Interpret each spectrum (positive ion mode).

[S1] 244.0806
70.065	100	C4H8N+ (loss of C4H7NaO6)
114.054	97
84.080	72	C5H10N+ (loss of C3H5NaO6)
112.051	64
140.069	52	C5H11NNaO2+ (loss of C3H4O4)
116.073	43
100.077	40	C5H10NO+ (loss of C3H5NaO5)
130.088	38	C6H12NO2+ (loss of C2H3NaO4)
98.976	35
133.076	28
98.060	27	C5H8NO+ (loss of C3H7NaO5)
113.034	25
110.072	25
166.098	24
181.981	23
109.066	21	C7H9O+ (loss of CH6NNaO5)
112.113	19
What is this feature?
Ion C8H15NNaO6+, likely [M+Na]+ of C8H15NO6; structure open. Class: Organooxygen compounds. Another ion of the same compound would help confirm this. RT = 0.3 min

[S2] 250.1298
232.119	100	C10H18NO5+ (loss of H2O)
196.097	61	C10H14NO3+ (loss of 3 H2O)
142.087	53	C7H12NO2+ (loss of C3H8O4)
214.108	48	C10H16NO4+ (loss of 2 H2O)
101.060	34
100.076	26	C5H10NO+ (loss of C5H10O5)
178.088	26	C10H12NO2+ (loss of H8O4)
136.076	24	C8H10NO+ (loss of C2H10O5)
112.076	22	C6H10NO+ (loss of C4H10O5)
168.102	20	C9H14NO2+ (loss of CH6O4)
150.092	19	C9H12NO+ (loss of CH8O5)
154.086	15	C8H12NO2+ (loss of C2H8O4)
84.080	13	C5H10N+ (loss of C5H10O6)
130.086	13	C6H12NO2+ (loss of C4H8O4)
83.049	13
97.028	13	C5H5O2+ (loss of C5H15NO4)
114.055	13	C5H8NO2+ (loss of C5H12O4)
124.075	13	C7H10NO+ (loss of C3H10O5)
98.059	11
186.114	11	C9H16NO3+ (loss of CH2O2 + H2O)
152.071	11	C8H10NO2+ (loss of C2H10O4)
233.121	11
172.097	10	C8H14NO3+ (loss of C2H6O3)
126.092	8	C7H12NO+ (loss of C3H8O5)
132.067	8
166.087	7	C9H12NO2+ (loss of CH8O4)
81.034	6
114.092	6	C6H12NO+ (loss of C4H8O5)
197.099	6
148.078	5
118.086	5	C5H12NO2+ (loss of C5H8O4)
115.040	5	C5H7O3+ (loss of C5H13NO3)
98.097	4
131.059	4
143.088	4
138.092	4	C8H12NO+ (loss of C2H8O5)
Identity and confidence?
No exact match. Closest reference: a known compound, CC(CO)NC(C=O)C(O)C(O)C(O)CO ([M+H]+ 238.1285), shifted by +12.0000 (+C). So [M+H]+ of C10H19NO6. The scaffold is a hypothesis. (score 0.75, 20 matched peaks). RT = 0.3 min

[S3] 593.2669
231.136	100	C10H19N2O4+
344.182	76	C15H26N3O6+
201.089	74	C8H13N2O4+
173.093	64	C7H13N2O3+
431.214	63
432.218	15
86.060	14	C4H8NO+
345.183	13
215.104	12	C9H15N2O4+
232.138	12
174.098	8
202.091	7
314.139	7	C18H20NO4+
243.098	5	C10H15N2O5+
473.231	5
142.052	4	C6H8NO3+
455.215	4
225.087	4
227.105	3
593.265	3	C24H41N4O13+ precursor
299.123	3
315.138	3
152.057	2
197.088	2
433.220	2
296.129	2
413.209	2
199.107	2
185.130	2
474.223	2
186.078	2
475.227	2
332.147	2
168.065	2
276.116	1
401.104	1
What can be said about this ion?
Ion C24H41N4O13+, likely [M+H]+ of C24H40N4O13; structure open. Class: Carboxylic acids and derivatives. RT = 0.4 min.
Ranked candidates for C24H40N4O13 [M+H]+: CC(C)C(NC(=O)C1CC(O)CN1C(=O)C1CC(O)CN1C(=O)C(N)COC1OC(CO)C(O)C(O)C1O)C(=O)O (in silico), p=14% | something else, p=86%

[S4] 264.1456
200.130	100	C10H18NO3+ (loss of CH2O2 + H2O)
182.118	26	C10H16NO2+ (loss of CH6O4)
131.058	19
228.126	16
201.133	15
128.108	12	C7H14NO+ (loss of C4H8O5)
87.031	9
246.137	9	C11H20NO5+ (loss of H2O)
190.072	7	C7H12NO5+ (loss of C4H10O)
86.097	7	C5H12N+ (loss of C6H10O6)
120.081	6	C8H10N+ (loss of C3H12O6)
84.081	5	C5H10N+ (loss of C6H12O6)
88.041	5
108.046	5	C6H6NO+ (loss of C5H16O5)
99.042	5
85.027	4
84.044	4
140.108	4
98.095	4
136.040	3
164.107	3
218.137	3
97.028	3
229.129	3
174.112	3
110.071	3
172.061	3
144.065	3
136.075	3
126.054	2
129.072	2
167.096	2
135.079	2
181.099	2
96.045	2
183.120	2
Identity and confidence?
Ion C11H22NO6+, likely [M+H]+ of C11H21NO6; structure open. Class: Carboxylic acids and derivatives. RT = 0.4 min.
Ranked candidates for C11H21NO6 [M+H]+: CC(C)CC(NCC(=O)C(O)C(O)CO)C(=O)O, p=19% | CC(C)CC(NCC1(O)OCC(O)C1O)C(=O)O (in silico), p=16% | something else, p=65%

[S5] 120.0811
103.054	100	C8H7+ (loss of NH3)
91.054	45	C7H7+ (loss of CH3N)
77.038	38	C6H5+ (loss of C2H5N)
120.082	16	C8H10N+ precursor
104.057	15
118.064	12
102.046	11
95.049	10
105.046	10
92.059	4
93.072	4	C7H9+ (loss of HCN)
78.040	3
65.037	3
117.059	2
Which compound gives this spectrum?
Ion formula C8H10N+; adduct and structure open. RT = 0.5 min

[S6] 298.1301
234.113	100	C13H16NO3+ (loss of CH2O2 + H2O)
120.082	39	C8H10N+ (loss of C6H10O6)
262.108	36	C14H16NO4+ (loss of 2 H2O)
132.081	35	C9H10N+ (loss of C5H10O6)
216.103	25	C13H14NO2+ (loss of CH6O4)
131.057	25
156.083	22	C11H10N+ (loss of C3H10O6)
144.082	19	C10H10N+ (loss of C4H10O6)
130.066	18	C9H8N+ (loss of C5H12O6)
87.031	16
198.092	14	C13H12NO+ (loss of CH8O5)
91.054	13	C7H7+
105.070	10	C8H9+ (loss of C6H11NO6)
162.091	9	C10H12NO+ (loss of C4H8O5)
174.092	9	C11H12NO+ (loss of C3H8O5)
235.116	8
280.120	7	C14H18NO5+ (loss of H2O)
158.096	6	C11H12N+ (loss of C3H8O6)
170.097	6	C12H12N+ (loss of C2H8O6)
263.113	5
115.041	5
112.039	5	C5H6NO2+ (loss of C9H14O4)
168.081	4	C12H10N+ (loss of C2H10O6)
134.095	4
114.055	4	C5H8NO2+ (loss of C9H12O4)
82.064	4
84.081	4
195.151	4
117.070	4
103.053	3
206.117	3
107.046	3
129.073	3
186.092	3
129.105	3
121.081	3
What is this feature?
Ion C14H20NO6+, likely [M+H]+ of C14H19NO6; structure open. RT = 0.6 min.
Ranked candidates for C14H19NO6 [M+H]+: O=C(O)C(Cc1ccccc1)NCC1(O)OCC(O)C1O, p=28% | O=CC(NC(Cc1ccccc1)C(=O)O)C(O)C(O)CO (in silico), p=5% | O=C(O)C(Cc1ccccc1)N=CC(O)C(O)C(O)CO (in silico), p=3% | something else, p=64%

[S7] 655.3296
655.329	100	C29H47N6O11+ precursor
558.276	73	C24H40N5O10+ (loss of C5H7NO)
231.135	68
559.280	25
328.152	23	C14H22N3O6+
142.050	11	C6H8NO3+
425.205	9
445.229	8
211.109	8	C10H15N2O3+
232.134	8	C14H18NO2+
227.106	7
215.102	7
114.053	6
459.215	5	C24H31N2O7+ (loss of C5H16N4O4)
332.181	5
397.209	5
187.110	5
622.028	5
199.108	5	C9H15N2O3+
560.278	4
314.172	3	C14H24N3O5+
86.058	3
310.141	3	C14H20N3O5+
197.096	3
540.269	2
329.153	2
407.196	2
342.166	2
381.180	2
397.175	2
638.322	2
541.265	2
427.223	2
284.129	2
446.232	2
185.128	2
What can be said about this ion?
Ion C29H47N6O11+, likely [M+H]+ of C29H46N6O11; structure open. RT = 0.6 min.
Ranked candidates for C29H46N6O11 [M+H]+: CC(C)C(NC(=O)C1CC(O)CN1C(=O)C(NC(=O)C1CC(O)CN1C(=O)C1CC(O)CN1C(=O)C1CCCN1)C(C)O)C(=O)O (in silico), p=16% | something else, p=84%

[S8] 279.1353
136.075	100	C8H10NO+ tyrosine immonium
119.050	23	C8H7O+ (loss of C6H12N2O3)
116.070	22	C5H10NO2+ (piece *N1CCCC1C(=O)O)
91.055	16	C7H7+ benzyl/tropylium
70.065	15	C4H8N+ pyrrolinium (proline/pyrrolidine immonium)
120.082	12	C8H10N+ phenylalanine immonium
137.076	9
84.079	7
110.075	5
118.065	3	C8H8N+ (loss of C6H11NO4)
102.055	3
Annotation?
Level 2: tyrosyl-proline | C14H18N2O4 | [M+H]+ | NC(Cc1ccc(O)cc1)C(=O)N1CCCC1C(=O)O. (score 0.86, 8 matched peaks). RT = 0.7 min

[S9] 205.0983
118.065	100	C8H8N+ (piece *c1c[nH]c2ccccc12)
146.061	94	C9H8NO+ (loss of C2H5NO)
144.081	48	C10H10N+ (loss of CH3NO2)
143.074	43
132.081	26	C9H10N+ (piece *Cc1c[nH]c2ccccc12)
142.066	22	C10H8N+ (loss of CH5NO2)
170.061	17	C11H8NO+ (loss of H2O + NH3)
130.066	17	C9H8N+ indolylmethyl (quinolinium)
159.093	16	C10H11N2+ tryptophan immonium
115.055	16	C9H7+ (loss of C2H6N2O2)
188.072	16	C11H10NO2+ (loss of NH3)
117.059	12
119.068	8
147.064	6
91.055	6	C7H7+ (loss of C4H6N2O2)
145.084	4
160.078	3
116.056	2
127.055	2	C10H7+ (loss of CH6N2O2)
131.070	2
133.085	2
171.064	2
155.060	2
103.054	2
128.051	1
144.045	1
92.056	1
What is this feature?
[M+H]+ of Tryptophan (C11H12N2O2); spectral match. NC(Cc1c[nH]c2ccccc12)C(=O)O. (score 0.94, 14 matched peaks). RT = 0.9 min

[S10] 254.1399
105.070	100	C8H9+ (loss of C5H11NO4)
236.130	39	C13H18NO3+ (loss of H2O)
218.117	11	C13H16NO2+ (loss of 2 H2O)
237.129	10
134.094	10
79.054	7	C6H7+ (loss of C7H13NO4)
176.110	5
103.053	5	C8H7+ (loss of C5H13NO4)
146.094	3
106.073	3
What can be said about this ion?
Ion C13H20NO4+, likely [M+H]+ of C13H19NO4; structure open. Class: Benzene and substituted derivatives. RT = 0.9 min

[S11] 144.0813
144.080	100	C10H10N+ precursor
115.054	65	C9H7+ (loss of CH3N)
117.057	44
116.060	21
91.054	20	C7H7+ (loss of C3H3N)
142.065	17
127.056	16	C10H7+ (loss of NH3)
103.054	10	C8H7+ (loss of C2H3N)
128.056	8
118.071	7
89.037	5
126.049	4
90.044	3
Best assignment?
Ion formula C10H10N+; adduct and structure open. RT = 1.1 min

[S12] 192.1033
192.103	100	C11H14NO2+ precursor
150.092	51	C9H12NO+ (loss of C2H2O)
134.060	31	C8H8NO+ (loss of C3H6O)
108.080	30
181.076	19
135.044	18	C8H7O2+ (loss of C3H7N)
107.049	13	C7H7O+ (loss of C4H7NO)
149.084	8
164.073	7
122.060	7	C7H8NO+ (loss of C4H6O)
107.074	6
151.095	5
105.072	4
132.078	3
Annotation?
Ion formula C11H14NO2+; adduct and structure open. RT = 2.4 min

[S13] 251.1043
146.061	100	C9H8NO+ (loss of C3H7NO3)
174.057	22	C10H8NO2+ (loss of C2H7NO2)
147.063	15
132.044	14	C8H6NO+ (loss of C4H9NO3)
120.045	13	C7H6NO+ (loss of C5H9NO3)
94.064	7	C6H8N+ (loss of C6H7NO4)
118.065	6
88.038	6
150.057	5
99.007	5	C4H3O3+ (loss of C8H12N2O)
91.054	4	C7H7+ (loss of C5H8N2O4)
170.057	3
116.034	3	C4H6NO3+ (loss of C8H9NO)
136.076	3	C8H10NO+ (loss of C4H5NO3)
104.051	3	C7H6N+ (loss of C5H9NO4)
110.073	3
92.049	3
192.068	2	C10H10NO3+ (loss of C2H5NO)
119.069	2
70.063	2
120.082	2
132.080	2
209.096	2
What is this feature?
Level 3: C12H14N2O4 | [M+H]+ | CC(=O)NC(CC(=O)c1ccccc1N)C(=O)O or isomer. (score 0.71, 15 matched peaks). RT = 2.7 min

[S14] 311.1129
137.060	100	C8H9O2+ (loss of C7H10O5)
179.071	29	C10H11O3+ (loss of C5H8O4)
177.056	24	C10H9O3+ (loss of C5H10O4)
145.029	21	C9H5O2+ (loss of C6H14O5)
129.104	8
138.064	6
180.075	6
120.083	5
263.139	5
146.033	4
178.061	4
122.035	4
117.034	4	C8H5O+ (loss of C7H14O6)
149.061	4	C9H9O2+ (loss of C6H10O5)
84.078	3
84.044	2
70.065	2
209.094	2
163.121	2
234.098	2
152.069	2
139.070	2
91.056	2
What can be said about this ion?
Ion formula C15H19O7+; adduct and structure open. RT = 2.8 min

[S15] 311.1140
137.060	100	C8H9O2+ (loss of C7H10O5)
179.071	33	C10H11O3+ (loss of C5H8O4)
177.056	15	C10H9O3+ (loss of C5H10O4)
145.029	9	C9H5O2+ (loss of C6H14O5)
138.064	8
180.074	4
122.036	3
86.096	2
164.048	2
151.077	1
146.032	1
117.033	1
97.028	1
Best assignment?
Ion formula C15H19O7+; adduct and structure open. RT = 2.8 min

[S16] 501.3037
228.135	100	C10H18N3O3+
171.113	80	C8H15N2O2+
129.103	75	C6H13N2O+
143.119	58	C7H15N2O+
175.108	38	C7H15N2O3+
299.210	33
157.098	32	C7H13N2O2+
86.097	22	C5H12N+
214.122	14
327.202	13
229.139	13
281.200	13
173.093	11	C7H13N2O3+
197.167	10	C11H21N2O+
118.087	10	C5H12NO2+
313.190	9
183.114	9	C9H15N2O2+
282.180	9	C9H24N5O5+
285.156	7	C12H21N4O4+
483.295	7	C22H39N6O6+ (loss of H2O)
300.214	7
72.080	7	C4H10N+
172.114	7
110.072	7	C5H8N3+
274.177	6	C12H24N3O4+
225.160	6	C12H21N2O2+
210.129	6	C15H16N+
331.201	5
356.230	5	C16H30N5O4+ (loss of C6H11NO3)
130.105	5
84.081	5	C5H10N+
176.111	5
167.081	5
285.192	5
201.126	5	C9H17N2O3+
70.065	4	C4H8N+
Best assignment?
Ion C22H41N6O7+, likely [M+H]+ of C22H40N6O7; structure open. RT = 3.1 min

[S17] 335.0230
255.066	100	C15H11O4+ (loss of SO3)
256.070	16
199.076	12	C13H11O2+ (loss of C2O5S)
137.024	5	C7H5O3+ (loss of C8H6O4S)
227.072	4	C14H11O3+ (loss of CO4S)
257.070	2
126.023	2
181.066	2
237.056	2
228.077	1
200.081	1
335.023	1	C15H11O7S+ precursor
152.068	1
153.071	1
What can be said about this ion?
Ion C15H11O7S+, likely [M+H]+ of C15H10O7S; structure open. RT = 3.4 min.
Ranked candidates for C15H10O7S [M+H]+: [3-(4-hydroxyphenyl)-4-oxochromen-7-yl] hydrogen sulfate, O=c1c(-c2ccc(O)cc2)coc2cc(OS(=O)(=O)O)ccc12, p=19% | Daidzein 4'-sulfate, O=c1c(-c2ccc(OS(=O)(=O)O)cc2)coc2cc(O)ccc12, p=12% | something else, p=69%

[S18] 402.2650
402.265	100	C24H36NO4+ precursor
384.255	22	C24H34NO3+ (loss of H2O)
340.265	11	C23H34NO+ (loss of CH2O3)
385.259	6
322.253	4	C23H32N+ (loss of CH4O4)
341.269	3
323.257	2
330.211	1	C20H28NO3+ (loss of C4H8O)
232.171	1	C15H22NO+ (loss of C9H14O3)
226.165	1
368.230	1
213.149	1	C12H21O3+ (loss of C12H15NO)
231.160	1	C12H23O4+ (loss of C12H13N)
369.231	1
110.074	1
143.120	1
386.261	1
340.224	1
366.248	1	C24H32NO2+ (loss of 2 H2O)
244.174	1
86.096	1
184.111	1
268.208	1
155.082	1
331.216	1
212.105	1
81.070	1
129.103	1
171.110	1
136.076	1
320.238	1
214.164	1
338.253	1
180.101	1
146.097	1
387.242	1
Which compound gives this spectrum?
Ion C24H36NO4+, likely [M+H]+ of C24H35NO4; structure open. RT = 3.4 min

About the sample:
Species: Acinonyx jubatus
MS platform: maXis
Health: healthy
Material: feces
Data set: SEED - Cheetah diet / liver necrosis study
Keywords: cheetah, liver, diet, food, fecal
Accession: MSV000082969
